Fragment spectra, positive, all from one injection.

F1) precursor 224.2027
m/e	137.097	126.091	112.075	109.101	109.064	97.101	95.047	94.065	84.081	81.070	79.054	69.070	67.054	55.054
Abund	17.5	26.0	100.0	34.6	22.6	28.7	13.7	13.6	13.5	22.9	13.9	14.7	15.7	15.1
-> Likely formula C14H25NO ([M+H]+, ion C14H26NO+). (p = 0.94). RT 8.9 min.
Peaks:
- m/z 126.091 C7H12NO+ (loss of C7H14)
- m/z 112.075 C6H10NO+
- m/z 109.101 C8H13+
- m/z 109.064 C7H9O+
- m/z 97.101 C7H13+
- m/z 94.065 C6H8N+
- m/z 84.081 C5H10N+
- m/z 81.070 C6H9+
- m/z 79.054 C6H7+
- m/z 69.070 C5H9+
- m/z 67.054 C5H7+
- m/z 55.054 C4H7+

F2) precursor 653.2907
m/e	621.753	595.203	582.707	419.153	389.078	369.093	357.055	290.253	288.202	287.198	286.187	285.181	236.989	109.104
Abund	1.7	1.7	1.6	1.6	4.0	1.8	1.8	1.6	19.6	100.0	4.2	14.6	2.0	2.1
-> Level 4: C36H39F3N2O6 | [M+H]+. RT 8.1 min.

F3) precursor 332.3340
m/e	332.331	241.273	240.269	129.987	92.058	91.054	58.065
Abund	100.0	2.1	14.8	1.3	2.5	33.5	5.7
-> [M]+ of C23H42N: Benzyl-dimethyl-tetradecylammonium, CCCCCCCCCCCCCC[N+](C)(C)Cc1ccccc1, or an isomer much like it. (p = 0.97). RT 12.1 min.
Peaks:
- m/z 332.331 C23H42N+ precursor
- m/z 240.269 C16H34N+ (loss of C7H8)
- m/z 91.054 C7H7+
- m/z 58.065 C3H8N+
Ranked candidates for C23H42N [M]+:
- Benzyl-dimethyl-tetradecylammonium, CCCCCCCCCCCCCC[N+](C)(C)Cc1ccccc1: 97%
- not listed: 3%

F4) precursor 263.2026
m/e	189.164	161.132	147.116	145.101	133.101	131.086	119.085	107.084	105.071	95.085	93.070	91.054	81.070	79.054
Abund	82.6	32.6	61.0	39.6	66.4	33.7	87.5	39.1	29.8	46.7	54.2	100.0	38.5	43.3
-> The ion is C17H27O2+. (p = 1.00). RT 8.2 min.
Peaks:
- m/z 189.164 C14H21+ (loss of C3H6O2)
- m/z 161.132 C12H17+
- m/z 147.116 C11H15+
- m/z 145.101 C11H13+
- m/z 133.101 C10H13+
- m/z 131.086 C10H11+
- m/z 119.085 C9H11+
- m/z 107.084 C8H11+
- m/z 105.071 C8H9+
- m/z 95.085 C7H11+
- m/z 93.070 C7H9+
- m/z 91.054 C7H7+
- m/z 81.070 C6H9+
- m/z 79.054 C6H7+

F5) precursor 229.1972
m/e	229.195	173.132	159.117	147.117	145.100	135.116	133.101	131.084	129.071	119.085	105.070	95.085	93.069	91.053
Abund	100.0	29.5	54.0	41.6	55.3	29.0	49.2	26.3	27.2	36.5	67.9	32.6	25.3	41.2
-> The ion is C17H25+. (p = 0.98). RT 8.0 min.
Peaks:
- m/z 229.195 C17H25+ precursor
- m/z 173.132 C13H17+ (loss of C4H8)
- m/z 159.117 C12H15+ (loss of C5H10)
- m/z 147.117 C11H15+ (loss of C6H10)
- m/z 145.100 C11H13+ (loss of C6H12)
- m/z 135.116 C10H15+ (loss of C7H10)
- m/z 133.101 C10H13+ (loss of C7H12)
- m/z 131.084 C10H11+ (loss of C7H14)
- m/z 129.071 C10H9+
- m/z 119.085 C9H11+
- m/z 105.070 C8H9+
- m/z 95.085 C7H11+
- m/z 93.069 C7H9+
- m/z 91.053 C7H7+

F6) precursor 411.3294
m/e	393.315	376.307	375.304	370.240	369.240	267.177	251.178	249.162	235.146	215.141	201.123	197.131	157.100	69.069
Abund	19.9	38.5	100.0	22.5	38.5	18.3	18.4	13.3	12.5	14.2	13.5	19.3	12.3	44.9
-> The ion is C28H43O2+. Class: Steroids and steroid derivatives. (p = 0.95). RT 10.7 min.
Peaks:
- m/z 393.315 C28H41O+ (loss of H2O)
- m/z 375.304 C28H39+ (loss of 2 H2O)
- m/z 251.178 C19H23+
- m/z 215.141 C15H19O+
- m/z 197.131 C15H17+
- m/z 157.100 C12H13+
- m/z 69.069 C5H9+

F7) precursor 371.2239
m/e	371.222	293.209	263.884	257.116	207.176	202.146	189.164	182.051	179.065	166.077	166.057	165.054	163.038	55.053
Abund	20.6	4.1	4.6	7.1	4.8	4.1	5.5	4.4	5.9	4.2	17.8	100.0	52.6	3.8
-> The ion is C23H31O4+. (p = 0.97). RT 7.6 min.
Peaks:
- m/z 371.222 C23H31O4+ precursor
- m/z 257.116 C16H17O3+
- m/z 189.164 C14H21+
- m/z 165.054 C9H9O3+
- m/z 163.038 C9H7O3+

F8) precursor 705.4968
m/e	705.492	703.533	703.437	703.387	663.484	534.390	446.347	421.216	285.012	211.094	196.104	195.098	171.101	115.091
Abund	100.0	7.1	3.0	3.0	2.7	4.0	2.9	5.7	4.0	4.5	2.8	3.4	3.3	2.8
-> Unassigned. RT 11.9 min.

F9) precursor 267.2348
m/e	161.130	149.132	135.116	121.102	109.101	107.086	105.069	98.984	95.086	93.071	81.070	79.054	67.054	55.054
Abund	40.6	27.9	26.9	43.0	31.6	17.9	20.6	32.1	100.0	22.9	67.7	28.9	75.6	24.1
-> The ion is C17H31O2+. (p = 0.99). RT 8.5 min.
Peaks:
- m/z 149.132 C11H17+
- m/z 135.116 C10H15+
- m/z 109.101 C8H13+
- m/z 105.069 C8H9+
- m/z 95.086 C7H11+
- m/z 93.071 C7H9+
- m/z 81.070 C6H9+
- m/z 79.054 C6H7+
- m/z 67.054 C5H7+
- m/z 55.054 C4H7+

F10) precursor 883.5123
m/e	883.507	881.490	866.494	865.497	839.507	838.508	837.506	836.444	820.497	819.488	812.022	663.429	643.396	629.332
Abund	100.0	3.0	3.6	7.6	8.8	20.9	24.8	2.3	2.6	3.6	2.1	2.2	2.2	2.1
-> Unassigned. RT 8.7 min.

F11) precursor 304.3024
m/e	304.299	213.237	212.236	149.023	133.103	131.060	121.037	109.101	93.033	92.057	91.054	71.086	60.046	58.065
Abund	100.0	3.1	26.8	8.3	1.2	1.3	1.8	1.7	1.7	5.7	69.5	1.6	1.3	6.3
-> [M]+ of C21H38N: Benzododecinium, CCCCCCCCCCCC[N+](C)(C)Cc1ccccc1, or an isomer much like it. Class: Benzene and substituted derivatives. (p = 0.92). RT 9.9 min.
Peaks:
- m/z 304.299 C21H38N+ precursor
- m/z 212.236 C14H30N+ (loss of C7H8)
- m/z 91.054 C7H7+
- m/z 58.065 C3H8N+
Ranked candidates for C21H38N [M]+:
- Benzododecinium, CCCCCCCCCCCC[N+](C)(C)Cc1ccccc1: 92%
- not listed: 8%

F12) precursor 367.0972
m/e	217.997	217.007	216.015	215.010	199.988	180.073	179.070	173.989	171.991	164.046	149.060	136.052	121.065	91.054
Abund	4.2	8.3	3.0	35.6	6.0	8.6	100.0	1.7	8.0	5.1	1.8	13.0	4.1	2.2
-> Likely formula C18H19ClO6 ([M+H]+, ion C18H20ClO6+). (p = 0.95). RT 8.1 min.
Peaks:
- m/z 215.010 C9H8ClO4+
- m/z 179.070 C10H11O3+
- m/z 136.052 C8H8O2+•
- m/z 121.065 C8H9O+
Ranked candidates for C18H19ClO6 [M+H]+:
- COc1cc(C)c(C(=O)c2c(OC)cc(OC)c(Cl)c2O)c(OC)c1 (in silico): 13%
- not listed: 87%

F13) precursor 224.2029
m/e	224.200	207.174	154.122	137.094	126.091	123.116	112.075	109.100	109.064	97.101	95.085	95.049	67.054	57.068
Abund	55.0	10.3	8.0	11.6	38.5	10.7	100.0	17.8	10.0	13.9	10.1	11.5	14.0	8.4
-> Likely formula C14H25NO ([M+H]+, ion C14H26NO+). (p = 0.94). RT 8.1 min.
Peaks:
- m/z 224.200 C14H26NO+ precursor
- m/z 207.174 C14H23O+ (loss of NH3)
- m/z 154.122 C9H16NO+ (loss of C5H10)
- m/z 126.091 C7H12NO+ (loss of C7H14)
- m/z 123.116 C9H15+
- m/z 112.075 C6H10NO+
- m/z 109.064 C7H9O+
- m/z 97.101 C7H13+
- m/z 95.085 C7H11+
- m/z 95.049 C6H7O+
- m/z 67.054 C5H7+

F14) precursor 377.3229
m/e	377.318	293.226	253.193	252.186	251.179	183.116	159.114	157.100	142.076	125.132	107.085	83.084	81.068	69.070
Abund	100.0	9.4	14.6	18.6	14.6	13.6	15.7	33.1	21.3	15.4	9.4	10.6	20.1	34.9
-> The ion is C28H41+. (p = 0.92). RT 9.8 min.
Peaks:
- m/z 377.318 C28H41+ precursor
- m/z 293.226 C22H29+ (loss of C6H12)
- m/z 253.193 C19H25+
- m/z 252.186 C19H24+•
- m/z 251.179 C19H23+
- m/z 183.116 C14H15+
- m/z 157.100 C12H13+
- m/z 125.132 C9H17+
- m/z 107.085 C8H11+
- m/z 83.084 C6H11+
- m/z 69.070 C5H9+
Ranked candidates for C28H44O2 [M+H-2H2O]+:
- CC1=C(C=CC2=CCCC3(C)C2CCC3C(C)C=CC(C)C(C)C)CC(O)CC1O: 6%
- 5,6-Epoxyergosterol, CC(C)C(C)C=CC(C)C1CCC2C3=CC4OC45CC(O)CCC5(C)C3CCC21C: 5%
- not listed: 89%

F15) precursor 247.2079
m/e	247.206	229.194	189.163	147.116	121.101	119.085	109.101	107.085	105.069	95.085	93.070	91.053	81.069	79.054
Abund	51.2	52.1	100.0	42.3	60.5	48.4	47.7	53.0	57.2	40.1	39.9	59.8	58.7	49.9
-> The ion is C17H27O+. (p = 1.00). RT 8.0 min.
Peaks:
- m/z 247.206 C17H27O+ precursor
- m/z 229.194 C17H25+ (loss of H2O)
- m/z 189.163 C14H21+ (loss of C3H6O)
- m/z 147.116 C11H15+
- m/z 121.101 C9H13+
- m/z 119.085 C9H11+
- m/z 109.101 C8H13+
- m/z 107.085 C8H11+
- m/z 105.069 C8H9+
- m/z 95.085 C7H11+
- m/z 93.070 C7H9+
- m/z 91.053 C7H7+
- m/z 81.069 C6H9+
- m/z 79.054 C6H7+

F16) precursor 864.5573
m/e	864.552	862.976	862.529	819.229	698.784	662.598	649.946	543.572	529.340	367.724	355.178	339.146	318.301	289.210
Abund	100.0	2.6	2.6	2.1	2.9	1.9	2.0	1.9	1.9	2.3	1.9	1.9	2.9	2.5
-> Unassigned. RT 8.5 min.

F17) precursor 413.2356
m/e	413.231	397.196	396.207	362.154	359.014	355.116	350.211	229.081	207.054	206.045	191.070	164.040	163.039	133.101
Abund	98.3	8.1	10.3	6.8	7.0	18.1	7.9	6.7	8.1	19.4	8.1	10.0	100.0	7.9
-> The ion is C25H33O5+. (p = 0.97). RT 7.8 min.
Peaks:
- m/z 413.231 C25H33O5+ precursor
- m/z 191.070 C11H11O3+
- m/z 163.039 C9H7O3+
- m/z 133.101 C10H13+

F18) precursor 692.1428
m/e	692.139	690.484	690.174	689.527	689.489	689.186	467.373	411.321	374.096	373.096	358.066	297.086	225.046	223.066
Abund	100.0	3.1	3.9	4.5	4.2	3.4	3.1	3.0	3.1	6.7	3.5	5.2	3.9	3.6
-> Not annotated. RT 11.7 min.

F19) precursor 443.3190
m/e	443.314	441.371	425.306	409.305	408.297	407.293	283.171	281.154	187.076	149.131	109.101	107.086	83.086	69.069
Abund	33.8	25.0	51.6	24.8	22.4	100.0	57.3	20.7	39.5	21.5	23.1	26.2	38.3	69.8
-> The ion is C28H43O4+. (p = 1.00). RT 10.9 min.
Peaks:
- m/z 443.314 C28H43O4+ precursor
- m/z 425.306 C28H41O3+ (loss of H2O)
- m/z 407.293 C28H39O2+ (loss of 2 H2O)
- m/z 283.171 C19H23O2+
- m/z 187.076 C12H11O2+
- m/z 149.131 C11H17+
- m/z 109.101 C8H13+
- m/z 107.086 C8H11+
- m/z 83.086 C6H11+
- m/z 69.069 C5H9+

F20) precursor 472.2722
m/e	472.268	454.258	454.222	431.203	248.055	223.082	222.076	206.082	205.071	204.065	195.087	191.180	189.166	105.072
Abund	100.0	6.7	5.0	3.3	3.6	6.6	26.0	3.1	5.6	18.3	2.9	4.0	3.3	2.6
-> Likely formula C27H37NO6 ([M+H]+, ion C27H38NO6+). (p = 0.93). RT 7.5 min.
Peaks:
- m/z 472.268 C27H38NO6+ precursor
- m/z 454.258 C27H36NO5+ (loss of H2O)
- m/z 248.055 C12H10NO5+
- m/z 223.082 C11H13NO4+•
- m/z 222.076 C11H12NO4+
- m/z 206.082 C11H12NO3+
- m/z 204.065 C11H10NO3+
- m/z 195.087 C10H13NO3+•
- m/z 191.180 C14H23+

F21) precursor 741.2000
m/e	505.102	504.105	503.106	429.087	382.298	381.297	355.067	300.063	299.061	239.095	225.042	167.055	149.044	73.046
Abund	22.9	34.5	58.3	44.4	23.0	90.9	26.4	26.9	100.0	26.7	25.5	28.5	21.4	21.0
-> Unknown. RT 11.6 min.

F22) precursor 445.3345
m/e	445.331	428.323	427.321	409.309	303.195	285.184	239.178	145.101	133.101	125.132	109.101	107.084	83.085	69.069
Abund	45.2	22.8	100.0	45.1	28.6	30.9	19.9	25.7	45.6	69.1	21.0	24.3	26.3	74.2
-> The ion is C28H45O4+. (p = 0.99). RT 11.2 min.
Peaks:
- m/z 445.331 C28H45O4+ precursor
- m/z 427.321 C28H43O3+ (loss of H2O)
- m/z 409.309 C28H41O2+ (loss of 2 H2O)
- m/z 303.195 C19H27O3+
- m/z 285.184 C19H25O2+
- m/z 239.178 C18H23+
- m/z 145.101 C11H13+
- m/z 133.101 C10H13+
- m/z 125.132 C9H17+
- m/z 109.101 C8H13+
- m/z 107.084 C8H11+
- m/z 83.085 C6H11+
- m/z 69.069 C5H9+

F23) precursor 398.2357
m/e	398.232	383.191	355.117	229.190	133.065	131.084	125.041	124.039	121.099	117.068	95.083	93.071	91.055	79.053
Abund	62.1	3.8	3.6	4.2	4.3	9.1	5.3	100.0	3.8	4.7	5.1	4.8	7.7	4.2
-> The ion is C24H32NO4+. (p = 0.95). RT 8.1 min.
Peaks:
- m/z 398.232 C24H32NO4+ precursor
- m/z 133.065 C9H9O+
- m/z 124.039 C6H6NO2+
- m/z 91.055 C7H7+

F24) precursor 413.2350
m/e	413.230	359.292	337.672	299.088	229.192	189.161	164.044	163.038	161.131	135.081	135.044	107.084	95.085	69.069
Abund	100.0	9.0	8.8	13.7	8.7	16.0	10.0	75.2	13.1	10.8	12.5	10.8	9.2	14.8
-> The ion is C25H33O5+. (p = 0.91). RT 9.5 min.
Peaks:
- m/z 413.230 C25H33O5+ precursor
- m/z 163.038 C9H7O3+
- m/z 161.131 C12H17+
- m/z 135.081 C9H11O+
- m/z 135.044 C8H7O2+
- m/z 95.085 C7H11+
- m/z 69.069 C5H9+

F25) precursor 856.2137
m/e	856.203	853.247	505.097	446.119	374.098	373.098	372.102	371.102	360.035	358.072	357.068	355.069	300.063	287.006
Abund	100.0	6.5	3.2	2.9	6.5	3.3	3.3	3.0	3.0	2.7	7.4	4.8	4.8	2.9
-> No confident match or formula. RT 11.9 min.

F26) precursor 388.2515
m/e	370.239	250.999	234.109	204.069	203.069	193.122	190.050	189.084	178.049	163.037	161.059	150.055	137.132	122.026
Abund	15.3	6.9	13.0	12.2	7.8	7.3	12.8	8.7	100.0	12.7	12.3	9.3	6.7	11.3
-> The ion is C23H34NO4+. (p = 0.97). RT 6.8 min.
Peaks:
- m/z 370.239 C23H32NO3+ (loss of H2O)
- m/z 203.069 C12H11O3+
- m/z 193.122 C12H17O2+
- m/z 190.050 C10H8NO3+
- m/z 178.049 C9H8NO3+
- m/z 161.059 C10H9O2+
- m/z 150.055 C8H8NO2+
- m/z 137.132 C10H17+

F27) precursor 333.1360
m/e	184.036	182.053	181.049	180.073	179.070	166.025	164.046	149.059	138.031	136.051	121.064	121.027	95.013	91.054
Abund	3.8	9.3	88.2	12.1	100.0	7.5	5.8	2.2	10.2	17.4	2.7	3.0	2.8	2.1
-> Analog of Dechlorogriseofulvin (COC1=CC(=O)CC(C)C12Oc1cc(OC)cc(OC)c1C2=O); mass difference +14.0157, +CH2. (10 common, 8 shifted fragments) Likely C18H20O6, observed as [M+H]+. The scaffold is a hypothesis. RT 7.7 min.
Peaks:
- m/z 181.049 C9H9O4+
- m/z 179.070 C10H11O3+
- m/z 138.031 C7H6O3+•
- m/z 136.051 C8H8O2+•
- m/z 121.064 C8H9O+
- m/z 95.013 C5H3O2+

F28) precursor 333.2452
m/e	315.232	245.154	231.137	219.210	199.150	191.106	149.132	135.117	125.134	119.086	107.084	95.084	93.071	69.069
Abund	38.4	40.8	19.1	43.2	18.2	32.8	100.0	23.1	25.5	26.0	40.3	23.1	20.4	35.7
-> The ion is C21H33O3+. (p = 1.00). RT 10.0 min.
Peaks:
- m/z 315.232 C21H31O2+ (loss of H2O)
- m/z 245.154 C16H21O2+ (loss of C5H12O)
- m/z 231.137 C15H19O2+
- m/z 219.210 C16H27+
- m/z 191.106 C12H15O2+
- m/z 149.132 C11H17+
- m/z 135.117 C10H15+
- m/z 119.086 C9H11+
- m/z 95.084 C7H11+
- m/z 93.071 C7H9+
- m/z 69.069 C5H9+

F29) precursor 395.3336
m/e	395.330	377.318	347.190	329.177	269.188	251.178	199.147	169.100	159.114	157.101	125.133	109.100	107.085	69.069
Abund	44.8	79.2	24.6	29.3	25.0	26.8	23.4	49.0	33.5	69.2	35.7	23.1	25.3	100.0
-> The ion is C28H43O+. Class: Steroids and steroid derivatives. (p = 0.91). RT 10.9 min.
Peaks:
- m/z 395.330 C28H43O+ precursor
- m/z 377.318 C28H41+ (loss of H2O)
- m/z 269.188 C19H25O+
- m/z 251.178 C19H23+
- m/z 199.147 C15H19+
- m/z 169.100 C13H13+
- m/z 157.101 C12H13+
- m/z 125.133 C9H17+
- m/z 109.100 C8H13+
- m/z 107.085 C8H11+
- m/z 69.069 C5H9+
Ranked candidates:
- dehydroergosterol, CC(C)C(C)C=CC(C)C1CCC2C3=CC=C4CC(O)CCC4(C)C3=CCC21C as [M+H]+: 9%
- Cerevisterol, CC(C)C(C)C=CC(C)C1CCC2C3=CC(O)C4(O)CC(O)CCC4(C)C3CCC21C as [M+H-2H2O]+: 7%
- ergosta-5,7,22,24(28)-tetraen-3beta-ol, C=C(C=CC(C)C1CCC2C3=CC=C4CC(O)CCC4(C)C3CCC21C)C(C)C as [M+H]+: 5%
- CC(C)C(C)C=CC(C)C1CCC2C3=CC=C4CC(O)C=CC4(C)C3CCC21C as [M+H]+: 4%
- 24-methylcholesta-5,7,14,22-tetraen-3beta-ol, CC(C)C(C)C=CC(C)C1CC=C2C3=CC=C4CC(O)CCC4(C)C3CCC21C as [M+H]+: 4%
- not listed: 71%

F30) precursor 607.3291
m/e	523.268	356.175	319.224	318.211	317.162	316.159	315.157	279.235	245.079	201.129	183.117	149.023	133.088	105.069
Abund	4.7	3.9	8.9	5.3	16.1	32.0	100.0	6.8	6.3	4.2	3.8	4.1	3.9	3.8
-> Unassigned. RT 9.6 min.

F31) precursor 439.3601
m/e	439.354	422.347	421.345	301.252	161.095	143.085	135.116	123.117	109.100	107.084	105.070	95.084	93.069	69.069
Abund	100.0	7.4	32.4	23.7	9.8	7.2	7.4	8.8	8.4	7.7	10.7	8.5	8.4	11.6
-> The ion is C30H47O2+. (p = 0.98). RT 11.3 min.
Peaks:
- m/z 439.354 C30H47O2+ precursor
- m/z 421.345 C30H45O+ (loss of H2O)
- m/z 301.252 C21H33O+
- m/z 161.095 C11H13O+
- m/z 143.085 C11H11+
- m/z 135.116 C10H15+
- m/z 123.117 C9H15+
- m/z 109.100 C8H13+
- m/z 107.084 C8H11+
- m/z 105.070 C8H9+
- m/z 93.069 C7H9+
- m/z 69.069 C5H9+

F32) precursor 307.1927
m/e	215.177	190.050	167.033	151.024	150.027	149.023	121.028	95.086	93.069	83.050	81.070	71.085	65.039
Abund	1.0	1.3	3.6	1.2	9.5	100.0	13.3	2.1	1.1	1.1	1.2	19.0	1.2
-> Likely formula C18H26O4 ([M+H]+, ion C18H27O4+). Class: Benzene and substituted derivatives. (p = 1.00). RT 9.8 min.
Peaks:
- m/z 149.023 C8H5O3+
- m/z 121.028 C7H5O2+
- m/z 71.085 C5H11+
Ranked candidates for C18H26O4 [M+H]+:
- Dipentyl phthalate, CCCCCOC(=O)c1ccccc1C(=O)OCCCCC: 29%
- not listed: 71%

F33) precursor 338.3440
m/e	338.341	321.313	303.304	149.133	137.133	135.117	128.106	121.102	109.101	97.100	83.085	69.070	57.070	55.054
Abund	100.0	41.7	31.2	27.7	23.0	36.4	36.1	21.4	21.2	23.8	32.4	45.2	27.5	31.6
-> Tentative: FA 22:1 amide (C22H43NO, [M+H]+). The chain is known only by its carbons and double bonds. RT 10.6 min.
Peaks:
- m/z 338.341 C22H44NO+ precursor
- m/z 321.313 C22H41O+ (loss of NH3)
- m/z 303.304 C22H39+ (loss of H2O + NH3)
- m/z 149.133 C11H17+
- m/z 137.133 C10H17+
- m/z 135.117 C10H15+
- m/z 128.106 C7H14NO+
- m/z 109.101 C8H13+
- m/z 97.100 C7H13+
- m/z 83.085 C6H11+
- m/z 69.070 C5H9+
- m/z 57.070 C4H9+
- m/z 55.054 C4H7+

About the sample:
Source: Stachybotrys
Instrument: Xevo G2 Q-Tof
Title: Stachybotrys at
